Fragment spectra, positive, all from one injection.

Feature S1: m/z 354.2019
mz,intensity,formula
354.203,100,precursor
84.081,45,C5H10N+
291.169,31,C16H23N2O3+ loss of CH5NO2
70.065,22,C4H8N+
130.086,17,C6H12NO2+
114.091,16,C6H12NO+
116.070,13,C5H10NO2+
72.081,12,C4H10N+
309.180,11,C16H25N2O4+ loss of CH3NO
136.062,11,
86.096,9,C5H12N+
84.044,9,C4H6NO+
136.076,8,C8H10NO+
337.176,7,C17H25N2O5+ loss of NH3
120.081,7,C8H10N+
110.071,6,C5H8N3+
83.049,6,C5H7O+
292.173,6,
147.113,6,C6H15N2O2+
122.071,6,C6H8N3+
128.070,6,C6H10NO2+
221.128,5,C12H17N2O2+
Which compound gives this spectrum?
Level 4: C17H27N3O5 | [M+H]+. Elutes at 0.6 min.

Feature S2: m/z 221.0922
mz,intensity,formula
175.086,100,C10H11N2O+ loss of CH2O2
128.070,60,C6H10NO2+ loss of C5H3NO
158.060,60,C10H8NO+ loss of CH5NO2
176.074,48,
157.076,47,C10H9N2+ loss of CH2O2 + H2O
203.081,42,C11H11N2O2+ loss of H2O
130.065,36,C9H8N+ loss of C2H5NO3
133.032,21,
132.044,14,C8H6NO+ loss of C3H7NO2
221.092,14,precursor
176.090,13,
88.039,9,C3H6NO2+
145.049,9,
158.079,8,
159.063,8,
61.011,7,
150.058,7,
84.081,7,C5H10N+
174.112,6,
204.085,6,
204.066,5,C11H10NO3+ loss of NH3
70.065,5,C4H8N+
Annotation?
Ion C11H13N2O3+, likely [M+H]+ of C11H12N2O3; structure open. Confidence 0.82. Elutes at 0.4 min.
Candidates for C11H12N2O3 [M+H]+, with the chance of each: 36% Oxindolylalanine, NC(CC1C(=O)Nc2ccccc21)C(=O)O; 64% something else

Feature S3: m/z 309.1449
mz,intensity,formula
84.081,100,C5H10N+
70.065,56,C4H8N+
72.081,56,C4H10N+
309.144,48,precursor
86.096,47,C5H12N+
116.070,47,C5H10NO2+
236.128,41,C13H18NO3+ loss of C2H3NO2
188.071,29,C11H10NO2+
129.102,26,C6H13N2O+
130.086,23,C6H12NO2+
84.044,22,C4H6NO+
132.080,21,C9H10N+
120.081,20,C8H10N+
178.071,16,C6H12NO5+
207.112,15,C11H15N2O2+
165.055,8,C9H9O3+
88.039,8,C3H6NO2+
130.049,8,C5H8NO3+
146.060,7,C9H8NO+
137.107,7,C8H13N2+
128.071,7,C6H10NO2+
292.168,7,
What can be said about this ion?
Formula only (level 4): C15H20N2O5, [M+H]+. Elutes at 0.9 min.

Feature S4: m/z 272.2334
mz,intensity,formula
272.232,100,precursor
86.096,78,C5H12N+
84.081,70,C5H10N+
70.065,62,C4H8N+
128.107,50,C7H14NO+
72.081,29,C4H10N+
100.075,28,C5H10NO+
114.091,25,C6H12NO+
84.045,24,C4H6NO+
129.102,23,C6H13N2O+
142.123,21,C8H16NO+
130.086,20,C6H12NO2+
116.071,19,C5H10NO2+
147.113,14,C6H15N2O2+
84.960,14,
192.910,7,
248.900,7,
244.165,6,
174.901,6,
128.070,6,C6H10NO2+
255.207,6,C14H27N2O2+ loss of NH3
107.049,5,C7H7O+
Best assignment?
Composition C14H30N3O2+; not identified further. Confidence 0.98. Elutes at 1.1 min.

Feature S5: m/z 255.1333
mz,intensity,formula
255.133,100,precursor
118.086,67,C5H12NO2+
101.060,42,C5H9O2+
139.039,37,C7H7O3+
84.081,36,C5H10N+
155.081,22,C7H11N2O2+
70.065,17,C4H8N+
125.071,16,C6H9N2O+
100.076,13,C5H10NO+
210.112,11,C11H16NO3+ loss of CH3NO
130.086,10,C6H12NO2+
126.055,10,C6H8NO2+
237.123,9,C12H17N2O3+ loss of H2O
192.066,9,C10H10NO3+ loss of C2H9NO
209.128,8,C11H17N2O2+ loss of CH2O2
127.039,8,C6H7O3+
72.081,8,C4H10N+
120.081,8,C8H10N+
111.055,8,C5H7N2O+
84.044,7,C4H6NO+
55.055,7,C4H7+
136.075,7,C8H10NO+
What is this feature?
Tentative composition C12H19N2O4+. Confidence 0.77. Elutes at 0.6 min.

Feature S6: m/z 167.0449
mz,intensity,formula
167.045,100,precursor
140.034,98,C6H6NO3+ loss of HCN
84.960,25,
141.038,7,
140.070,6,
120.081,5,
69.070,5,
102.970,4,
112.039,3,
122.023,3,
104.013,3,
94.029,2,
What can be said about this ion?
Ion C7H7N2O3+, likely [M+H]+ of C7H6N2O3; structure open. Confidence 0.98. Elutes at 0.7 min.
Candidates for C7H6N2O3 [M+H]+, with the chance of each: 12% 6-carbamoylpyridine-2-carboxylic acid, NC(=O)c1cccc(C(=O)O)n1; 8% 2-carbamoylpyridine-4-carboxylic acid, NC(=O)c1cc(C(=O)O)ccn1; 80% something else

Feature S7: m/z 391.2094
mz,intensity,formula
355.186,100,C17H27N2O6+ loss of 2 H2O
149.023,80,C8H5O3+
70.065,31,C4H8N+
356.189,22,
84.081,18,C5H10N+
229.154,17,C11H21N2O3+
373.197,16,C17H29N2O7+ loss of H2O
86.096,14,C5H12N+
81.034,14,C5H5O+
214.107,13,C10H16NO4+
196.096,13,C10H14NO3+
181.049,12,C9H9O4+
71.086,12,C5H11+
57.070,10,C4H9+
167.034,9,C8H7O4+
116.070,7,C5H10NO2+
150.027,7,
232.119,6,C10H18NO5+
72.081,6,C4H10N+
391.205,6,precursor
178.086,5,C10H12NO2+
130.086,5,C6H12NO2+
What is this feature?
Ion C17H31N2O8+, likely [M+H]+ of C17H30N2O8; structure open. Confidence 0.95. Elutes at 0.7 min.

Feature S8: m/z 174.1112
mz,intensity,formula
128.070,100,C6H10NO2+ loss of C2H6O
156.102,56,C8H14NO2+ loss of H2O
101.060,34,C5H9O2+ loss of C3H7NO
72.081,33,C4H10N+
74.060,23,C3H8NO+
128.107,22,C7H14NO+ loss of CH2O2
174.112,21,precursor
129.102,16,
82.065,14,C5H8N+ loss of C3H8O3
55.055,14,C4H7+
86.096,13,C5H12N+ loss of C3H4O3
118.086,13,C5H12NO2+ loss of C3H4O
112.076,13,C6H10NO+ loss of C2H6O2
87.044,12,C4H7O2+ loss of C4H9NO
156.066,12,
70.065,10,C4H8N+
114.055,10,C5H8NO2+ loss of C3H8O
116.070,8,C5H10NO2+ loss of C3H6O
138.091,8,C8H12NO+ loss of 2 H2O
83.049,8,C5H7O+ loss of C3H9NO2
140.070,8,C7H10NO2+ loss of CH6O
104.070,7,C4H10NO2+ loss of C4H6O
Identity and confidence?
Ion C8H16NO3+, likely [M+H]+ of C8H15NO3; structure open. Confidence 0.90. Elutes at 0.4 min.

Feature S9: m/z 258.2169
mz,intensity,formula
258.217,100,precursor
114.091,99,C6H12NO+
84.081,35,C5H10N+
128.107,30,C7H14NO+
100.076,28,C5H10NO+
86.096,19,C5H12N+
70.065,17,C4H8N+
72.081,14,C4H10N+
130.086,9,C6H12NO2+
142.122,9,C8H16NO+
129.102,7,C6H13N2O+
84.044,7,C4H6NO+
115.095,6,
116.070,6,C5H10NO2+
239.103,6,
127.050,6,C5H7N2O2+
86.060,6,C4H8NO+
128.070,5,C6H10NO2+
154.086,4,
241.190,4,C13H25N2O2+ loss of NH3
196.096,4,
142.032,3,
What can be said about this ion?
Ion C13H28N3O2+, likely [M+H]+ of C13H27N3O2; structure open. Confidence 0.93. Elutes at 0.6 min.
Candidates for C13H27N3O2 [M+H]+, with the chance of each: 26% N-[4-[3-(propanoylamino)propylamino]butyl]propanamide, CCC(=O)NCCCCNCCCNC(=O)CC; 74% something else

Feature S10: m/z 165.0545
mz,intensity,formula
137.060,100,C8H9O2+ loss of CO
165.055,52,precursor
123.044,25,C7H7O2+ loss of C2H2O
138.063,9,
120.081,6,
109.065,5,C7H9O+ loss of C2O2
144.021,4,
56.965,3,
141.978,3,
153.026,3,
81.070,2,
133.014,2,
124.047,2,
119.049,2,
What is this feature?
Composition C9H9O3+; not identified further. Confidence 1.00. Elutes at 1.2 min.

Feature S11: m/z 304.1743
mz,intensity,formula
304.175,100,precursor
85.028,71,C4H5O2+
125.060,57,C7H9O2+
143.070,31,C7H11O3+
86.097,22,C5H12N+
60.081,20,C3H10N+
84.081,20,C5H10N+
227.091,18,C11H15O5+ loss of C3H11NO
245.102,16,C11H17O6+ loss of C3H9N
187.086,13,
145.097,12,
144.102,10,C7H14NO2+
115.075,9,C6H11O2+
116.071,9,C5H10NO2+
161.081,9,C7H13O4+
70.065,9,C4H8N+
173.093,9,
72.081,8,C4H10N+
74.060,7,C3H8NO+
97.065,7,C6H9O+
101.060,7,C5H9O2+
69.070,7,C5H9+
Which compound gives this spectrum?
acylcarnitine; CAR 7:1;O2; C14H25NO6; [M+H]+. Elutes at 1.1 min.

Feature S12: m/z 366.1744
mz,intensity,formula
235.082,100,C10H11N4O3+
366.175,42,precursor
110.071,20,C5H8N3+
190.061,18,C9H8N3O2+
229.097,18,C13H13N2O2+
188.071,16,C11H10NO2+
84.081,16,C5H10N+
207.088,14,C9H11N4O2+
217.072,14,C10H9N4O2+
236.087,13,
144.081,13,C10H10N+
70.066,12,C4H8N+
116.071,9,C5H10NO2+
349.139,9,
86.097,8,C5H12N+
189.077,8,
332.111,7,
253.093,7,C10H13N4O4+
165.077,7,C7H9N4O+
156.080,7,C11H10N+
146.060,6,C9H8NO+
72.081,6,C4H10N+
Identity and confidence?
Composition C16H24N5O5+; not identified further. Confidence 0.95. Elutes at 1.0 min.
Candidates, with the chance of each: 5% CCC(C)C(NC(=O)C(Cc1cnc[nH]1)NC(=O)C(N)CC(=O)O)C(=O)O as [M+H-H2O]+; 5% C=C(NC=O)C(=O)NC(Cc1cnc[nH]1)C(=O)NC(CC(C)C)C(=O)O as [M+H]+ (in silico); 90% something else

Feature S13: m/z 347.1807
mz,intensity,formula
86.096,100,C5H12N+
186.112,52,C9H16NO3+
201.123,45,C9H17N2O3+
84.081,32,C5H10N+
293.149,31,C15H21N2O4+ loss of 3 H2O
72.081,27,C4H10N+
311.159,23,C15H23N2O5+ loss of 2 H2O
70.065,20,C4H8N+
150.091,18,C9H12NO+
116.071,18,C5H10NO2+
185.165,16,C10H21N2O+
130.086,12,C6H12NO2+
329.170,12,C15H25N2O6+ loss of H2O
215.140,9,C10H19N2O3+
204.123,9,C9H18NO4+
118.086,8,C5H12NO2+
144.102,8,C7H14NO2+
84.045,7,C4H6NO+
213.159,7,C11H21N2O2+
74.060,7,C3H8NO+
173.128,6,C8H17N2O2+
168.102,6,C9H14NO2+
Annotation?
Ion C15H27N2O7+, likely [M+H]+ of C15H26N2O7; structure open. Confidence 0.72. Elutes at 0.6 min.

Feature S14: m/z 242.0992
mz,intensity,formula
242.099,100,precursor
224.090,10,C9H15NNaO4+ loss of H2O
112.037,10,C3H7NNaO2+
153.052,8,C6H10NaO3+ loss of C3H7NO2
127.050,8,
84.081,6,C5H10N+
86.096,5,C5H12N+
210.088,4,
197.128,3,
84.044,3,C4H6NO+
70.065,3,C4H8N+
117.055,2,C5H9O3+
83.060,2,
132.102,2,C6H14NO2+
72.081,2,C4H10N+
141.102,1,
171.063,1,C6H12NaO4+ loss of C3H5NO
225.126,1,
130.086,1,C6H12NO2+
214.119,1,
129.102,1,
164.082,1,
Identity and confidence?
Ion C9H17NNaO5+, likely [M+Na]+ of C9H17NO5; structure open. Confidence 0.97. Elutes at 0.6 min.
Candidates for C9H17NO5 [M+Na]+, with the chance of each: 17% pantothenic acid, CC(C)(CO)C(O)C(=O)NCCC(=O)O; 83% something else

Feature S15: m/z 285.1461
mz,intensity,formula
98.060,100,C5H8NO+
70.065,93,C4H8N+
84.081,70,C5H10N+
195.065,49,C10H11O4+ loss of C3H10N2O
165.054,47,C9H9O3+
285.147,41,precursor
215.139,33,C10H19N2O3+ loss of C3H2O2
116.071,33,C5H10NO2+
235.107,28,C12H15N2O3+ loss of CH6O2
86.096,26,C5H12N+
210.087,23,
72.081,22,C4H10N+
141.102,20,C7H13N2O+
176.071,18,C10H10NO2+
221.128,18,C12H17N2O2+ loss of CH2O2 + H2O
110.071,18,
169.097,17,C8H13N2O2+
154.061,17,
254.077,15,
239.138,13,C12H19N2O3+ loss of CH2O2
130.086,13,C6H12NO2+
128.082,13,
What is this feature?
Composition C13H21N2O5+; not identified further. Class: Carboxylic acids and derivatives. Confidence 0.97. Elutes at 0.6 min.

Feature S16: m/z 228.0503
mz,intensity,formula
139.039,100,C7H7O3+ loss of C2H3NO3
228.050,75,precursor
154.050,45,C7H8NO3+ loss of C2H2O3
182.045,35,C8H8NO4+ loss of CH2O2
84.044,32,C4H6NO+
70.065,28,
138.055,27,C7H8NO2+ loss of C2H2O4
209.092,20,
200.055,19,C8H10NO5+ loss of CO
84.081,15,
181.097,13,
110.060,12,C6H8NO+
111.044,12,C6H7O2+
74.024,11,C2H4NO2+
168.029,11,C7H6NO4+ loss of C2H4O2
186.040,10,C7H8NO5+ loss of C2H2O
156.065,10,C7H10NO3+ loss of C2O3
114.055,9,C5H8NO2+
96.044,8,C5H6NO+
116.070,8,
124.039,7,C6H6NO2+
86.096,7,
Which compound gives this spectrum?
Composition C9H10NO6+; not identified further. Confidence 0.99. Elutes at 0.6 min.

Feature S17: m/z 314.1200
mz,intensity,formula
296.112,100,C12H19NNaO6+ loss of H2O
250.107,93,
278.102,62,
84.081,39,C5H10N+
165.055,39,C9H9O3+
97.028,30,C5H5O2+
136.076,30,C8H10NO+
70.065,23,C4H8N+
114.055,22,C5H8NO2+
297.115,20,
148.076,19,C9H10NO+
115.039,18,C5H7O3+
123.044,18,C7H7O2+
154.050,16,C7H8NO3+
131.058,15,
251.111,15,
107.049,15,C7H7O+
147.044,14,C9H7O2+
130.086,13,C6H12NO2+
116.070,11,C5H10NO2+
268.118,11,
73.029,11,C3H5O2+
Best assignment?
Composition C12H21NNaO7+; not identified further. Another ion of the same compound would help confirm this. Confidence 0.93. Elutes at 0.4 min.

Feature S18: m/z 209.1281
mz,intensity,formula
148.112,100,C10H14N+ loss of CH3NO2
190.050,81,
209.128,81,precursor
146.060,62,C9H8NO+ loss of C2H9NO
144.044,57,
84.081,48,C5H10N+
167.070,42,
84.960,29,
162.055,24,
149.060,15,C9H9O2+ loss of C2H8N2
116.049,15,C8H6N+ loss of C3H11NO2
184.969,14,
192.102,13,C11H14NO2+ loss of NH3
149.115,13,
96.081,11,C6H10N+
110.060,10,C6H8NO+ loss of C5H9NO
147.063,10,
120.081,9,C8H10N+ loss of C3H7NO2
163.123,9,C10H15N2+ loss of CH2O2
143.997,9,
191.053,9,
145.047,9,
Which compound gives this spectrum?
Composition C11H17N2O2+; not identified further. Confidence 0.94. Elutes at 0.8 min.

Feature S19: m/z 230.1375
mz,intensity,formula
118.086,100,C5H12NO2+
101.060,79,C5H9O2+
71.049,54,C4H7O+
84.081,53,C5H10N+
100.076,46,C5H10NO+
113.060,43,C6H9O2+
230.138,38,precursor
70.065,33,C4H8N+
72.081,32,C4H10N+
86.096,25,C5H12N+
144.102,21,C7H14NO2+ loss of C4H6O2
142.086,14,C7H12NO2+ loss of C4H8O2
129.102,11,
116.070,11,C5H10NO2+
213.123,11,
97.028,10,C5H5O2+
183.112,10,
98.060,10,C5H8NO+
114.091,9,C6H12NO+
56.050,9,C3H6N+
128.107,8,C7H14NO+
194.081,8,
What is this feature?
Ion C11H20NO4+, likely [M+H]+ of C11H19NO4; structure open. Confidence 0.96. Elutes at 0.5 min.
Candidates for C11H19NO4 [M+H]+, with the chance of each: 16% 3-methyl-2-(5-oxohexanoylamino)butanoic acid, CC(=O)CCCC(=O)NC(C(=O)O)C(C)C; 11% CCCC(=O)CC(=O)NC(C(=O)O)C(C)C (in silico); 73% something else

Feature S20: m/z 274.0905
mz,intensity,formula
130.050,100,C5H8NO3+
97.028,76,C5H5O2+
70.065,54,C4H8N+
238.071,50,C11H12NO5+ loss of 2 H2O
174.991,34,
137.046,34,
228.098,34,
84.081,33,C5H10N+
84.044,28,C4H6NO+
193.002,21,
142.050,21,C6H8NO3+
121.028,20,C7H5O2+
116.070,20,C5H10NO2+
192.065,19,C10H10NO3+ loss of CH6O4
159.076,18,
112.050,17,
226.071,16,C10H12NO5+ loss of CH4O2
256.080,16,C11H14NO6+ loss of H2O
114.055,15,C5H8NO2+
115.087,13,
109.028,13,C6H5O2+
164.070,10,C9H10NO2+
Which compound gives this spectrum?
Composition C11H16NO7+; not identified further. Confidence 0.92. Elutes at 0.4 min.

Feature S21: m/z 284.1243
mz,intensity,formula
249.087,100,C12H13N2O4+ loss of H2O + NH3
188.070,52,C11H10NO2+ loss of CH8N2O3
203.081,45,C11H11N2O2+ loss of CH7NO3
84.081,39,C5H10N+
267.097,33,C12H15N2O5+ loss of NH3
221.092,28,C11H13N2O3+ loss of CH5NO2
284.125,25,precursor
72.081,17,C4H10N+
70.065,17,C4H8N+
250.090,16,
241.118,15,C11H17N2O4+ loss of HNCO
130.086,15,C6H12NO2+
134.096,14,C9H12N+
195.065,14,C10H11O4+ loss of C2H7N3O
146.060,12,C9H8NO+
205.097,10,C11H13N2O2+ loss of CH5NO3
86.097,10,C5H12N+
110.071,7,C5H8N3+
156.077,7,C6H10N3O2+
183.112,7,C9H15N2O2+
238.119,7,C11H16N3O3+ loss of CH2O2
84.045,6,C4H6NO+
Which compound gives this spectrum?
Composition C12H18N3O5+; not identified further. Confidence 0.99. Elutes at 0.7 min.

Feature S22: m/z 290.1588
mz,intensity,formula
85.028,100,C4H5O2+
290.160,98,precursor
143.118,60,
111.044,52,C6H7O2+
86.096,41,C5H12N+
129.055,35,C6H9O3+
84.081,34,C5H10N+
213.076,29,C10H13O5+ loss of C3H11NO
60.081,28,C3H10N+
187.144,23,
101.060,19,C5H9O2+
152.057,19,
70.065,18,C4H8N+
136.062,18,
231.086,17,C10H15O6+ loss of C3H9N
173.128,16,
72.081,16,C4H10N+
116.071,13,C5H10NO2+
120.065,12,C4H10NO3+
147.065,12,C6H11O4+
130.086,11,C6H12NO2+
171.113,11,
Which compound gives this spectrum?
[M+H]+ of CAR 6:1;O2, C13H23NO6 (rule-based lipid annotation). Elutes at 0.5 min.

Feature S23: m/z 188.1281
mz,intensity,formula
142.123,100,C8H16NO+ loss of CH2O2
86.096,71,C5H12N+
142.086,19,C7H12NO2+ loss of C2H6O
86.060,13,C4H8NO+
84.081,12,C5H10N+
72.081,11,C4H10N+
143.126,10,
98.060,10,C5H8NO+ loss of C4H10O2
170.081,7,
188.128,7,precursor
130.086,6,
129.102,6,
84.044,6,C4H6NO+
100.076,6,C5H10NO+ loss of C4H8O2
147.113,5,
128.071,5,C6H10NO2+ loss of C3H8O
69.070,4,
70.065,4,C4H8N+
74.060,4,
124.076,3,C7H10NO+ loss of C2H8O2
82.065,2,C5H8N+
85.028,2,
What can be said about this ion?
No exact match. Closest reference: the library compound, CCC=CC(=O)NC(C(=O)O)C(C)C ([M+H]+ 200.1281), shifted by -12.0000 (-C). That gives C9H17NO3 ([M+H]+). Treat the relationship as a lead only. Elutes at 0.5 min.

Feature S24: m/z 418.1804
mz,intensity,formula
84.081,100,C5H10N+
116.071,35,C5H10NO2+
70.065,30,C4H8N+
418.179,27,precursor
72.081,26,C4H10N+
110.071,21,C5H8N3+
212.091,20,C10H14NO4+
86.096,19,C5H12N+
240.086,18,C11H14NO5+
244.166,16,C11H22N3O3+
129.102,14,C6H13N2O+
130.086,14,C6H12NO2+
258.096,12,C11H16NO6+
118.086,10,C5H12NO2+
84.044,10,C4H6NO+
275.123,8,C11H19N2O6+
201.123,7,C9H17N2O3+
137.046,7,
156.077,7,C6H10N3O2+
136.075,7,C8H10NO+
128.070,6,C6H10NO2+
257.112,6,C11H17N2O5+
What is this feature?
Ion C17H28N3O9+, likely [M+H]+ of C17H27N3O9; structure open. Confidence 0.94. Elutes at 0.5 min.

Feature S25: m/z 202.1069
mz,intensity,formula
86.096,100,C5H12N+
132.102,99,C6H14NO2+ loss of C3H2O2
157.133,27,
202.107,26,precursor
142.086,13,C7H12NO2+ loss of C2H4O2
184.097,13,C9H14NO3+ loss of H2O
72.081,11,C4H10N+
156.138,9,
116.034,8,C4H6NO3+ loss of C5H10O
124.076,7,C7H10NO+ loss of C2H6O3
84.081,6,C5H10N+
88.039,6,C3H6NO2+
98.023,6,C4H4NO2+
70.065,5,C4H8N+
112.076,5,C6H10NO+ loss of C3H6O3
100.076,5,C5H10NO+
158.081,5,C7H12NO3+ loss of C2H4O
69.070,5,C5H9+
114.055,4,
72.045,4,
160.097,3,
142.050,3,
Annotation?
Composition C9H16NO4+; not identified further. Confidence 0.99. Elutes at 0.6 min.

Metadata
Organism: Mus musculus
MS platform: Q Exactive
Method: C18 UHPLC, Q Exactive, positive mode
Material: feces
Strain: C57BL/6N
Data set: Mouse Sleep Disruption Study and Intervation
Keywords: Sleep Disruption
MassIVE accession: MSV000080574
